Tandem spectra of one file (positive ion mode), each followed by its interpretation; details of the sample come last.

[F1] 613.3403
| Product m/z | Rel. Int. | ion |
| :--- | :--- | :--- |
| 102.0928 | 1 |  |
| 137.0614 | 1 |  |
| 151.0389 | 1 | C8H7O3+ |
| 167.0703 | 7 | C9H11O3+ |
| 181.0494 | 13 | C9H9O4+ |
| 187.0754 | 1 | C12H11O2+ |
| 205.0893 | 1 |  |
| 221.0806 | 1 | C12H13O4+ |
| 233.0808 | 3 | C13H13O4+ |
| 235.0961 | 2 | C13H15O4+ |
| 251.0914 | 1 | C13H15O5+ |
| 263.0919 | 1 | C14H15O5+ |
| 325.0978 | 1 |  |
| 387.1426 | 1 |  |
| 399.1505 | 1 |  |
| 417.1541 | 5 |  |
| 418.1586 | 1 |  |
| 435.1659 | 1 |  |
| 613.3403 | 100 | C26H54NaO14+ (precursor) |
Call: C26H54O14, seen as [M+Na]+; assigned to HO-PEG13-OH, OCCOCCOCCOCCOCCOCCOCCOCCOCCOCCOCCOCCOCCO. This ion alone may not settle the call. Estimated probability 0.91. Retention time: 2.5 min.

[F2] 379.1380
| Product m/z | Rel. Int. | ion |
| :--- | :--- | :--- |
| 99.0445 | 3 |  |
| 121.0650 | 4 |  |
| 137.0597 | 3 |  |
| 153.0547 | 3 |  |
| 167.0702 | 14 | C9H11O3+ |
| 171.0653 | 3 |  |
| 179.0702 | 23 | C10H11O3+ |
| 180.0736 | 3 |  |
| 181.0495 | 88 | C9H9O4+ |
| 182.0529 | 10 |  |
| 193.0858 | 3 |  |
| 207.0651 | 100 | C11H11O4+ |
| 208.0684 | 16 |  |
| 213.0908 | 4 |  |
| 241.0856 | 6 | C15H13O3+ |
| 269.0804 | 4 | C16H13O4+ |
| 273.1120 | 7 | C16H17O4+ |
| 301.1062 | 9 | C17H17O5+ (loss of C2H6O3) |
| 302.1116 | 3 |  |
| 333.1329 | 15 | C18H21O6+ (loss of CH2O2) |
| 334.1359 | 4 |  |
| 361.1275 | 4 |  |
Call: Likely formula C19H22O8 ([M+H]+, ion C19H23O8+). Estimated probability 0.95. Retention time: 2.5 min.
Chance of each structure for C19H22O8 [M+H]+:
  COc1cc(C(=O)C(CO)c2cc(OC)c(O)c(OC)c2)cc(OC)c1O 18%
  COc1cc(C(=O)C(CO)Oc2c(OC)cccc2OC)cc(OC)c1O 7%
  other 75%

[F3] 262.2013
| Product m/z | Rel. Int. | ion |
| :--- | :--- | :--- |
| 85.0653 | 7 | C5H9O+ |
| 99.0444 | 11 | C5H7O2+ |
| 99.0808 | 9 | C6H11O+ |
| 107.0858 | 7 | C8H11+ |
| 109.1015 | 71 | C8H13+ |
| 110.1049 | 6 |  |
| 123.0806 | 24 |  |
| 125.0961 | 7 |  |
| 127.0755 | 9 | C7H11O2+ |
| 127.1118 | 81 | C8H15O+ |
| 128.1151 | 8 |  |
| 133.1011 | 9 | C10H13+ |
| 149.1324 | 10 | C11H17+ |
| 151.1117 | 32 | C10H15O+ |
| 167.1430 | 7 | C11H19O+ (loss of C2H9NO3) |
| 169.1222 | 12 | C10H17O2+ (loss of C3H11NO2) |
| 173.1325 | 10 | C13H17+ (loss of H11NO4) |
| 191.1429 | 21 | C13H19O+ (loss of H9NO3) |
| 209.1535 | 70 | C13H21O2+ (loss of 2 H2O + NH3) |
| 210.1570 | 12 |  |
| 227.1640 | 100 | C13H23O3+ (loss of H2O + NH3) |
| 228.1675 | 19 |  |
Call: Likely formula C13H24O4 ([M+NH4]+, ion C13H28NO4+). Estimated probability 0.99. Retention time: 2.6 min.
Chance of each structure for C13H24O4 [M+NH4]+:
  CC(=O)CCC(O)C1(C)CCC(C(C)(C)O)O1 11%
  other 89%

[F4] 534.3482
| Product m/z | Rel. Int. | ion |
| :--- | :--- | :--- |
| 87.0446 | 10 | C4H7O2+ |
| 89.0602 | 92 | C4H9O2+ |
| 90.0634 | 5 |  |
| 103.0757 | 100 | C5H11O2+ |
| 104.0791 | 6 |  |
| 109.1012 | 3 |  |
| 117.0912 | 5 | C6H13O2+ |
| 131.0705 | 4 |  |
| 133.0860 | 63 | C6H13O3+ |
| 134.0893 | 5 |  |
| 137.0959 | 3 |  |
| 147.1016 | 39 | C7H15O3+ |
| 148.1049 | 3 |  |
| 177.1121 | 19 | C8H17O4+ |
| 181.0493 | 3 |  |
| 193.1590 | 3 |  |
| 211.1696 | 4 |  |
| 221.1378 | 4 |  |
| 267.1566 | 4 |  |
| 517.3214 | 9 | C23H49O12+ (loss of NH3) |
| 518.3245 | 3 |  |
| 534.3495 | 4 | C23H52NO12+ (precursor) |
Call: Likely formula C23H48O12 ([M+NH4]+, ion C23H52NO12+). Class: Organooxygen compounds. Estimated probability 1.00. Retention time: 2.6 min.
Chance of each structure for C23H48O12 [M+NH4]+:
  COCCOCCOCCOCCOCCOCCOCCOCCOCCOCCOCCO 47%
  other 53%

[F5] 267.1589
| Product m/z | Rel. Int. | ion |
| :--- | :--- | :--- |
| 95.0860 | 6 | C7H11+ |
| 99.0445 | 9 | C5H7O2+ |
| 101.0601 | 12 | C5H9O2+ |
| 107.0858 | 6 | C8H11+ |
| 111.0808 | 6 | C7H11O+ |
| 121.1014 | 11 | C9H13+ |
| 123.0806 | 9 |  |
| 125.0598 | 21 | C7H9O2+ |
| 127.0755 | 6 | C7H11O2+ |
| 149.0961 | 14 | C10H13O+ |
| 163.1117 | 7 | C11H15O+ |
| 167.1066 | 13 | C10H15O2+ |
| 189.1273 | 9 | C13H17O+ (loss of C2H6O3) |
| 191.1065 | 16 | C12H15O2+ (loss of C3H8O2) |
| 197.1171 | 7 | C11H17O3+ (loss of C4H6O) |
| 207.1378 | 7 | C13H19O2+ (loss of C2H4O2) |
| 209.1171 | 100 | C12H17O3+ (loss of C3H6O) |
| 210.1204 | 17 |  |
| 231.1378 | 10 | C15H19O2+ (loss of 2 H2O) |
| 249.1482 | 27 | C15H21O3+ (loss of H2O) |
| 250.1516 | 6 |  |
| 267.1586 | 43 | C15H23O4+ (precursor) |
Call: Ion formula C15H23O4+; adduct and structure open. Estimated probability 1.00. Retention time: 2.7 min.

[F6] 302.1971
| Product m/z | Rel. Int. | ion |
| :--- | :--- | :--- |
| 97.0652 | 31 | C6H9O+ |
| 99.0444 | 14 | C5H7O2+ |
| 121.1013 | 10 | C9H13+ |
| 123.0806 | 13 |  |
| 125.0962 | 10 |  |
| 137.0598 | 13 | C8H9O2+ |
| 141.0910 | 9 | C8H13O2+ |
| 155.1066 | 14 | C9H15O2+ |
| 163.1116 | 13 | C11H15O+ |
| 167.1067 | 23 | C10H15O2+ |
| 181.1221 | 9 | C11H17O2+ |
| 189.1274 | 9 | C13H17O+ |
| 191.1068 | 13 | C12H15O2+ |
| 207.1381 | 12 | C13H19O2+ (loss of C2H9NO3) |
| 209.1171 | 100 | C12H17O3+ (loss of C3H11NO2) |
| 210.1205 | 17 |  |
| 231.1380 | 13 | C15H19O2+ (loss of H9NO3) |
| 249.1484 | 55 | C15H21O3+ (loss of 2 H2O + NH3) |
| 249.1848 | 9 |  |
| 250.1519 | 11 |  |
| 267.1591 | 99 | C15H23O4+ (loss of H2O + NH3) |
| 268.1624 | 22 |  |
Call: Likely formula C15H24O5 ([M+NH4]+, ion C15H28NO5+). Estimated probability 0.97. Retention time: 2.8 min.

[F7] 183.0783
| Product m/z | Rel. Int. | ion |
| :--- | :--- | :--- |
| 95.0496 | 4 |  |
| 98.9846 | 100 | H4O4P+ (loss of C6H12) |
| 123.0442 | 5 |  |
| 127.0156 | 43 | C2H8O4P+ (loss of C4H8) |
| 155.0467 | 14 | C4H12O4P+ (loss of C2H4) |
| 183.0780 | 2 | C6H16O4P+ (precursor) |
Call: C6H15O4P, seen as [M+H]+; assigned to Triethyl phosphate, CCOP(=O)(OCC)OCC. Class: Organic phosphoric acids and derivatives. Estimated probability 0.97. Retention time: 2.8 min.
Chance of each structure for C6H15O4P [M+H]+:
  Triethyl phosphate, CCOP(=O)(OCC)OCC 97%
  other 3%

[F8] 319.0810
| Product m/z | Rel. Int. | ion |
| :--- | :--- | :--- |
| 93.0714 | 3 |  |
| 95.0869 | 4 |  |
| 97.0652 | 3 |  |
| 99.0444 | 18 | C5H7O2+ |
| 101.0602 | 3 |  |
| 107.0495 | 10 | C7H7O+ |
| 108.0527 | 5 |  |
| 119.0493 | 3 |  |
| 123.0442 | 14 | C7H7O2+ |
| 123.0806 | 4 |  |
| 137.0961 | 3 |  |
| 147.0440 | 18 | C9H7O2+ |
| 155.1087 | 4 |  |
| 165.0546 | 14 | C9H9O3+ |
| 165.0910 | 6 |  |
| 167.0338 | 100 | C8H7O4+ |
| 168.0372 | 10 |  |
| 179.0337 | 3 |  |
| 183.1014 | 5 |  |
| 197.0446 | 3 |  |
| 238.1435 | 6 |  |
| 283.1540 | 6 |  |
Call: Likely formula C16H14O7 ([M+H]+, ion C16H15O7+). Class: Flavonoids. Estimated probability 0.98. Retention time: 2.8 min.
Chance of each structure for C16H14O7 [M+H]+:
  O=Cc1c(O)cc(O)c2c1OC(c1ccc(O)c(O)c1)C(O)C2 9%
  O=Cc1c(O)cc2c(c1O)CC(O)C(c1ccc(O)c(O)c1)O2 8%
  other 83%

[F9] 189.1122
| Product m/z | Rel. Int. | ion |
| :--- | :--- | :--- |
| 79.0548 | 7 | C6H7+ |
| 81.0705 | 10 | C6H9+ |
| 83.0861 | 32 | C6H11+ |
| 93.0704 | 6 | C7H9+ (loss of C2H8O4) |
| 97.1016 | 100 | C7H13+ (loss of C2H4O4) |
| 98.1049 | 9 |  |
| 105.0703 | 6 | C8H9+ (loss of CH8O4) |
| 107.0858 | 25 | C8H11+ (loss of CH6O4) |
| 119.0857 | 4 |  |
| 125.0962 | 99 |  |
| 126.0996 | 11 |  |
| 131.0856 | 8 |  |
| 133.1012 | 18 |  |
| 135.0805 | 10 |  |
| 143.1066 | 6 | C8H15O2+ (loss of CH2O2) |
| 145.1009 | 6 |  |
| 147.1169 | 4 |  |
| 153.0909 | 6 | C9H13O2+ (loss of 2 H2O) |
| 167.9771 | 6 |  |
| 171.1015 | 5 | C9H15O3+ (loss of H2O) |
| 173.1326 | 5 |  |
| 189.1121 | 40 | C9H17O4+ (precursor) |
Call: Likely formula C9H16O4 ([M+H]+, ion C9H17O4+). Class: Fatty Acyls. Estimated probability 0.94. Retention time: 2.8 min.
Chance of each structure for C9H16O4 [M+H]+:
  Azelaic acid, O=C(O)CCCCCCCC(=O)O 49%
  3-ethylheptanedioic acid, CCC(CCCC(=O)O)CC(=O)O 3%
  3,4-dimethylheptanedioic acid, CC(CCC(=O)O)C(C)CC(=O)O 3%
  other 45%

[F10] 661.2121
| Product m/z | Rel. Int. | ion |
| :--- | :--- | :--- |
| 81.0342 | 4 | C5H5O+ |
| 109.0287 | 2 |  |
| 137.0599 | 2 |  |
| 140.0466 | 4 |  |
| 149.0597 | 7 | C9H9O2+ |
| 151.0391 | 16 | C8H7O3+ |
| 152.0425 | 2 |  |
| 155.0702 | 4 |  |
| 177.0546 | 33 | C10H9O3+ |
| 178.0582 | 4 |  |
| 181.0495 | 100 | C9H9O4+ |
| 182.0530 | 11 |  |
| 199.0602 | 5 | C9H11O5+ |
| 273.1122 | 5 | C16H17O4+ |
| 301.1066 | 8 | C17H17O5+ |
| 319.1168 | 2 |  |
| 325.0919 | 5 | C15H17O8+ |
| 343.1034 | 2 |  |
Call: Ion formula C32H37O15+; adduct and structure open. Estimated probability 0.98. Retention time: 2.9 min.

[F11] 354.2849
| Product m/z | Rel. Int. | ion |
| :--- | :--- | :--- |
| 89.0603 | 11 | C4H9O2+ |
| 93.0705 | 4 |  |
| 95.0497 | 5 | C6H7O+ |
| 95.0860 | 6 | C7H11+ |
| 99.0445 | 6 | C5H7O2+ |
| 99.0811 | 5 | C6H11O+ |
| 103.0758 | 6 | C5H11O2+ |
| 107.0858 | 5 | C8H11+ |
| 109.0652 | 6 | C7H9O+ |
| 115.0756 | 6 | C6H11O2+ |
| 117.0913 | 100 | C6H13O2+ |
| 118.0946 | 8 |  |
| 123.0436 | 4 |  |
| 125.0962 | 4 |  |
| 133.0862 | 5 | C6H13O3+ |
| 153.0910 | 6 | C9H13O2+ |
| 175.1330 | 33 | C9H19O3+ |
| 176.1362 | 4 |  |
| 193.1461 | 6 |  |
| 233.1746 | 8 |  |
| 309.2271 | 62 | C15H33O6+ (loss of C2H7N) |
| 310.2309 | 13 |  |
Call: Likely formula C17H36O6 ([M+NH4]+, ion C17H40NO6+). Estimated probability 0.93. Retention time: 2.9 min.
Chance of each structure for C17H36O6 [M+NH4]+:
  CCOCC(C)OCC(C)OCC(C)OCC(C)OCC(C)O 17%
  CCOC(C)COC(C)COC(C)COC(C)COC(C)CO 5%
  other 78%

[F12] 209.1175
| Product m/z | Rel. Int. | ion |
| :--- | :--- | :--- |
| 81.0341 | 23 | C5H5O+ |
| 81.0705 | 26 | C6H9+ |
| 93.0704 | 38 | C7H9+ |
| 95.0496 | 22 | C6H7O+ |
| 95.0860 | 35 | C7H11+ |
| 99.0445 | 100 | C5H7O2+ |
| 107.0858 | 36 | C8H11+ |
| 109.0651 | 50 | C7H9O+ |
| 121.0650 | 34 | C8H9O+ (loss of C4H8O2) |
| 121.1014 | 27 | C9H13+ (loss of C3H4O3) |
| 123.0806 | 26 |  |
| 133.1012 | 28 | C10H13+ (loss of C2H4O3) |
| 145.1012 | 46 | C11H13+ (loss of CH2O2 + H2O) |
| 149.0597 | 57 | C9H9O2+ (loss of C3H8O) |
| 149.0961 | 39 | C10H13O+ (loss of C2H4O2) |
| 151.0754 | 53 | C9H11O2+ (loss of C3H6O) |
| 151.1119 | 24 | C10H15O+ (loss of C2H2O2) |
| 153.0909 | 23 | C9H13O2+ (loss of C3H4O) |
| 163.1117 | 44 | C11H15O+ (loss of CH2O2) |
| 177.0546 | 53 |  |
| 191.1066 | 48 | C12H15O2+ (loss of H2O) |
| 209.1170 | 22 | C12H17O3+ (precursor) |
Call: Ion formula C12H17O3+; adduct and structure open. Estimated probability 1.00. Retention time: 2.9 min.

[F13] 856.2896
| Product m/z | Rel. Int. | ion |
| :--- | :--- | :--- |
| 81.0341 | 3 |  |
| 109.0288 | 3 |  |
| 140.0469 | 2 |  |
| 151.0390 | 36 | C8H7O3+ |
| 152.0427 | 3 |  |
| 153.0548 | 3 |  |
| 155.0703 | 3 |  |
| 169.0496 | 6 | C8H9O4+ |
| 181.0495 | 100 | C9H9O4+ |
| 182.0530 | 11 |  |
| 185.0810 | 9 | C9H13O4+ |
| 199.0600 | 6 | C9H11O5+ |
| 275.0912 | 2 |  |
| 295.0813 | 4 | C14H15O7+ |
| 313.0919 | 4 | C14H17O8+ |
| 325.0911 | 5 | C15H17O8+ |
| 343.1024 | 5 | C15H19O9+ |
Call: Likely formula C38H46O21 ([M+NH4]+, ion C38H50NO21+). Class: Tannins. Estimated probability 0.98. Retention time: 2.9 min.
Chance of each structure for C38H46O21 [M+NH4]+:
  COc1cc(C(=O)OCC2OC(Oc3cc(OC)c(OC)c(OC)c3)C(O)C(O)C2O)ccc1OC1OC(COC(=O)c2cc(OC)c(O)c(OC)c2)C(O)C(O)C1O (in silico) 11%
  other 89%

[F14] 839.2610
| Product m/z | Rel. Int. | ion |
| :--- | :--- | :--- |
| 81.0340 | 4 |  |
| 85.0298 | 2 |  |
| 107.0495 | 7 | C7H7O+ |
| 133.0647 | 4 | C9H9O+ |
| 137.0614 | 2 |  |
| 151.0390 | 59 | C8H7O3+ |
| 152.0423 | 5 |  |
| 155.0703 | 3 |  |
| 169.0495 | 9 | C8H9O4+ |
| 181.0495 | 100 | C9H9O4+ |
| 182.0530 | 10 |  |
| 185.0835 | 6 |  |
| 199.0600 | 4 | C9H11O5+ |
| 209.0839 | 2 |  |
| 241.0742 | 3 |  |
| 275.0909 | 12 | C15H15O5+ |
| 276.0993 | 2 |  |
| 293.1018 | 5 | C15H17O6+ |
| 295.0805 | 4 | C14H15O7+ |
| 313.0919 | 4 | C14H17O8+ |
| 325.0978 | 4 |  |
| 343.1016 | 3 |  |
Call: Ion formula C38H47O21+; adduct and structure open. Class: Tannins. Estimated probability 0.94. Retention time: 2.9 min.

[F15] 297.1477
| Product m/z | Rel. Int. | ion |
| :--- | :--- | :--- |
| 99.0445 | 5 |  |
| 99.0808 | 3 |  |
| 105.0703 | 6 | C8H9+ |
| 107.0495 | 51 | C7H7O+ |
| 108.0528 | 5 |  |
| 133.0648 | 100 | C9H9O+ |
| 134.0682 | 12 |  |
| 177.0910 | 5 |  |
| 191.1065 | 6 |  |
| 211.0751 | 4 |  |
| 223.0755 | 4 |  |
| 237.0909 | 9 |  |
| 238.0945 | 2 |  |
| 261.1272 | 4 | C19H17O+ (loss of 2 H2O) |
| 279.1373 | 9 | C19H19O2+ (loss of H2O) |
| 280.1404 | 2 |  |
| 297.1465 | 4 | C19H21O3+ (precursor) |
Call: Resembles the [M+H-H2O]+ spectrum of Enterolactone (O=C1OCC(Cc2cccc(O)c2)C1Cc1cccc(O)c1, m/z 281.1172); the precursor differs by +CH4. 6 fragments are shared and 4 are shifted. Ion formula C19H21O3+. Treat the relationship as a lead only. Retention time: 2.9 min.

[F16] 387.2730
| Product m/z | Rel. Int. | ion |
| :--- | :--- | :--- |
| 178.1203 | 14 | C9H17NNaO+ |
| 181.0496 | 4 |  |
| 205.1313 | 100 | C10H18N2NaO+ |
| 206.1346 | 14 |  |
Call: Ion formula C20H36N4NaO2+; adduct and structure open. Estimated probability 0.98. Retention time: 2.9 min.

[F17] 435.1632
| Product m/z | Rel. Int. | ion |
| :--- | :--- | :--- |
| 89.0603 | 9 | C4H9O2+ |
| 107.0496 | 16 | C7H7O+ |
| 109.0651 | 5 | C7H9O+ |
| 133.0860 | 6 | C6H13O3+ |
| 167.0703 | 51 | C9H11O3+ |
| 168.0738 | 5 |  |
| 181.0495 | 100 | C9H9O4+ |
| 182.0531 | 9 |  |
| 187.0753 | 8 | C12H11O2+ |
| 201.0549 | 7 | C12H9O3+ |
| 205.0859 | 6 | C12H13O3+ |
| 219.1015 | 6 | C13H15O3+ |
| 221.0809 | 7 | C12H13O4+ |
| 233.0808 | 39 | C13H13O4+ |
| 234.0878 | 6 |  |
| 263.0922 | 7 | C14H15O5+ |
| 341.1057 | 5 |  |
| 355.1185 | 5 | C20H19O6+ (loss of C2H8O3) |
| 387.1439 | 5 | C21H23O7+ (loss of CH4O2) |
| 399.1451 | 5 | C22H23O7+ (loss of 2 H2O) |
| 417.1548 | 14 | C22H25O8+ (loss of H2O) |
| 418.1645 | 6 |  |
Call: Likely formula C22H26O9 ([M+H]+, ion C22H27O9+). Estimated probability 0.98. Retention time: 3.0 min.
Chance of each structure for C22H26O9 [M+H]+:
  Ciwujiatone, COc1cc(C(=O)C2COC(c3cc(OC)c(O)c(OC)c3)C2CO)cc(OC)c1O 49%
  other 51%

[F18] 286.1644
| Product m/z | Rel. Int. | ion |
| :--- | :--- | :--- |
| 81.0705 | 13 | C6H9+ |
| 83.0497 | 3 |  |
| 86.0606 | 59 | C4H8NO+ |
| 95.0860 | 7 | C7H11+ |
| 97.0655 | 3 |  |
| 99.0446 | 12 | C5H7O2+ |
| 100.0760 | 3 |  |
| 107.0859 | 3 |  |
| 109.1016 | 3 |  |
| 112.0761 | 10 | C6H10NO+ |
| 119.0856 | 3 |  |
| 123.1171 | 100 | C9H15+ |
| 124.1204 | 11 |  |
| 137.1342 | 4 |  |
| 141.0677 | 4 |  |
| 155.1086 | 3 |  |
| 168.1383 | 27 | C10H18NO+ |
| 169.1417 | 4 |  |
| 184.1696 | 8 | C11H22NO+ |
| 255.1705 | 4 |  |
| 271.1175 | 9 |  |
| 286.1651 | 17 | C14H24NO5+ (precursor) |
Call: Likely formula C14H23NO5 ([M+H]+, ion C14H24NO5+). Estimated probability 0.95. Retention time: 3.0 min.
Chance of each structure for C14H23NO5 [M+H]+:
  CC1(C)CC(OC(=O)CCC(=O)O)CC(C)(C)N1C=O (in silico) 21%
  other 79%

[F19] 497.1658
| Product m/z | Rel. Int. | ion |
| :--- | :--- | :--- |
| 81.0341 | 3 |  |
| 85.0291 | 2 |  |
| 89.0602 | 5 | C4H9O2+ |
| 97.0289 | 2 |  |
| 103.0394 | 5 | C4H7O3+ |
| 109.0288 | 3 |  |
| 111.0445 | 2 |  |
| 125.0600 | 5 | C7H9O2+ |
| 133.0860 | 3 |  |
| 151.0390 | 100 | C8H7O3+ |
| 152.0423 | 10 |  |
| 153.0546 | 6 | C8H9O3+ |
| 169.0495 | 14 | C8H9O4+ |
| 185.0808 | 15 | C9H13O4+ |
| 275.0911 | 3 |  |
| 295.0810 | 8 | C14H15O7+ |
| 313.0913 | 3 |  |
Call: Ion formula C23H29O12+; adduct and structure open. Class: Tannins. Estimated probability 1.00. Retention time: 3.0 min.

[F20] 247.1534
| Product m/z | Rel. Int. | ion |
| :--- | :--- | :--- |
| 83.0497 | 10 | C5H7O+ |
| 83.0861 | 100 | C6H11+ |
| 84.0894 | 7 |  |
| 101.0601 | 64 | C5H9O2+ |
| 101.0965 | 17 | C6H13O+ |
| 111.0444 | 64 | C6H7O2+ |
| 124.0871 | 19 |  |
| 129.0547 | 70 | C6H9O3+ |
| 130.0579 | 6 |  |
| 131.0856 | 12 | C10H11+ |
| 141.0910 | 10 | C8H13O2+ |
| 145.1011 | 10 | C11H13+ |
| 147.0652 | 63 | C6H11O4+ |
| 159.0804 | 6 | C11H11O+ (loss of CH12O4) |
| 161.0959 | 6 | C11H13O+ (loss of CH10O4) |
| 171.1166 | 9 |  |
| 173.0960 | 10 |  |
| 189.0909 | 6 |  |
| 191.1065 | 13 |  |
| 211.1326 | 25 | C12H19O3+ (loss of 2 H2O) |
| 229.1467 | 11 |  |
| 231.1380 | 9 |  |
Call: Likely formula C12H22O5 ([M+H]+, ion C12H23O5+). Estimated probability 0.96. Retention time: 3.0 min.
Chance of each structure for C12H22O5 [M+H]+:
  6-(6-hydroxyhexoxy)-6-oxohexanoic acid, O=C(O)CCCCC(=O)OCCCCCCO (in silico) 6%
  6-(3-hydroxyhexoxy)-6-oxohexanoic acid, CCCC(O)CCOC(=O)CCCCC(=O)O 6%
  6-(4-hydroxyhexoxy)-6-oxohexanoic acid, CCC(O)CCCOC(=O)CCCCC(=O)O 4%
  6-(2-hydroxyhexoxy)-6-oxohexanoic acid, CCCCC(O)COC(=O)CCCCC(=O)O 4%
  other 80%

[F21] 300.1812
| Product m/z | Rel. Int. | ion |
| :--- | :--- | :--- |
| 81.0705 | 14 | C6H9+ |
| 93.0704 | 20 | C7H9+ |
| 95.0497 | 16 | C6H7O+ |
| 95.0859 | 23 | C7H11+ |
| 97.0652 | 18 | C6H9O+ |
| 99.0445 | 51 | C5H7O2+ |
| 101.0601 | 25 | C5H9O2+ |
| 107.0494 | 21 | C7H7O+ |
| 109.0651 | 15 | C7H9O+ |
| 121.0650 | 16 | C8H9O+ |
| 123.1170 | 13 | C9H15+ |
| 137.0962 | 23 | C9H13O+ |
| 139.0752 | 14 | C8H11O2+ |
| 165.0908 | 16 | C10H13O2+ |
| 183.1017 | 54 | C10H15O3+ |
| 205.1222 | 31 | C13H17O2+ (loss of C2H9NO3) |
| 223.1326 | 70 | C13H19O3+ (loss of C2H7NO2) |
| 241.0863 | 18 |  |
| 247.1328 | 49 | C15H19O3+ (loss of 2 H2O + NH3) |
| 265.1431 | 100 | C15H21O4+ (loss of H2O + NH3) |
| 266.1463 | 22 |  |
| 283.1531 | 54 | C15H23O5+ (loss of NH3) |
Call: Likely formula C15H22O5 ([M+NH4]+, ion C15H26NO5+). Estimated probability 0.98. Retention time: 3.1 min.

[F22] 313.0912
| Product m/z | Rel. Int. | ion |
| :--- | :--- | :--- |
| 81.0341 | 4 |  |
| 81.0705 | 4 |  |
| 85.0289 | 5 | C4H5O2+ |
| 95.0860 | 4 |  |
| 99.0444 | 3 |  |
| 107.0859 | 3 |  |
| 109.0287 | 3 |  |
| 109.0651 | 4 | C7H9O+ |
| 111.0443 | 4 | C6H7O2+ |
| 111.0810 | 3 |  |
| 123.0807 | 3 |  |
| 125.0598 | 9 | C7H9O2+ |
| 125.0962 | 6 |  |
| 149.0598 | 5 | C9H9O2+ |
| 151.0390 | 100 | C8H7O3+ |
| 152.0423 | 12 |  |
| 169.0495 | 9 | C8H9O4+ |
| 189.1147 | 3 |  |
| 267.1710 | 6 |  |
| 269.0727 | 11 |  |
| 287.0834 | 22 |  |
| 295.0810 | 4 |  |
Call: Ion formula C14H17O8+; adduct and structure open. Estimated probability 0.98. Retention time: 3.2 min.

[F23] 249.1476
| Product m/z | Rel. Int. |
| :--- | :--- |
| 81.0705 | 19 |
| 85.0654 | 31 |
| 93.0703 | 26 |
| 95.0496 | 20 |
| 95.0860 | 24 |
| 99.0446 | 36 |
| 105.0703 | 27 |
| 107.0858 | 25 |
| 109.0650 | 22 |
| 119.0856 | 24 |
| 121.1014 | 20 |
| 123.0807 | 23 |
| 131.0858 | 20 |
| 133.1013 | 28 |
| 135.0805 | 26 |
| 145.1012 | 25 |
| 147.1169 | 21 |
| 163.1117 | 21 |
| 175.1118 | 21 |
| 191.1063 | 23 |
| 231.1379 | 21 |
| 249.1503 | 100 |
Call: Not annotated. Retention time: 3.2 min.

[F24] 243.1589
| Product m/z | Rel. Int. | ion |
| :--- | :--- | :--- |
| 81.0705 | 23 | C6H9+ |
| 85.0654 | 23 | C5H9O+ |
| 93.0704 | 33 | C7H9+ |
| 95.0860 | 25 | C7H11+ |
| 97.1017 | 29 | C7H13+ |
| 99.0445 | 100 | C5H7O2+ |
| 105.0703 | 18 | C8H9+ |
| 107.0859 | 44 | C8H11+ |
| 109.0651 | 38 | C7H9O+ |
| 109.1015 | 23 | C8H13+ |
| 123.0805 | 18 |  |
| 123.1170 | 25 | C9H15+ |
| 125.0961 | 40 |  |
| 131.0855 | 17 | C10H11+ |
| 133.1012 | 87 | C10H13+ |
| 135.0805 | 29 |  |
| 139.1118 | 49 | C9H15O+ |
| 149.0961 | 16 | C10H13O+ (loss of C3H10O3) |
| 173.1326 | 51 |  |
| 189.1145 | 24 |  |
| 191.1431 | 45 |  |
| 209.1537 | 39 |  |
Call: Likely formula C13H22O4 ([M+H]+, ion C13H23O4+). Estimated probability 0.92. Retention time: 3.3 min.

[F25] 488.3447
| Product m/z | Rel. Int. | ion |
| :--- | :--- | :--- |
| 85.0653 | 9 | C5H9O+ |
| 87.0445 | 12 | C4H7O2+ |
| 87.0810 | 17 | C5H11O+ |
| 89.0603 | 100 | C4H9O2+ |
| 95.0861 | 10 | C7H11+ |
| 99.0443 | 14 | C5H7O2+ |
| 103.0758 | 61 | C5H11O2+ |
| 107.0859 | 12 | C8H11+ |
| 109.0651 | 11 | C7H9O+ |
| 111.0819 | 9 |  |
| 117.0912 | 12 | C6H13O2+ |
| 123.0807 | 10 |  |
| 125.0962 | 19 |  |
| 131.1068 | 24 | C7H15O2+ |
| 133.0860 | 40 | C6H13O3+ |
| 147.1034 | 23 |  |
| 153.0912 | 10 | C9H13O2+ |
| 165.0910 | 37 | C10H13O2+ |
| 167.0706 | 11 | C9H11O3+ |
| 177.1131 | 13 | C8H17O4+ |
| 183.1018 | 9 | C10H15O3+ |
| 488.3441 | 15 | C22H50NO10+ (precursor) |
Call: Ion formula C22H50NO10+; adduct and structure open. Class: Organooxygen compounds. Estimated probability 0.93. Retention time: 3.4 min.

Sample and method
Sample origin: Homo sapiens
Mass spectrometer: Q Exactive
Preparation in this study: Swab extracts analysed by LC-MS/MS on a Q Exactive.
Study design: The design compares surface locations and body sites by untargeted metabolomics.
This injection: material: skin swab
Data set: MS Human habitat Group 3
Tags: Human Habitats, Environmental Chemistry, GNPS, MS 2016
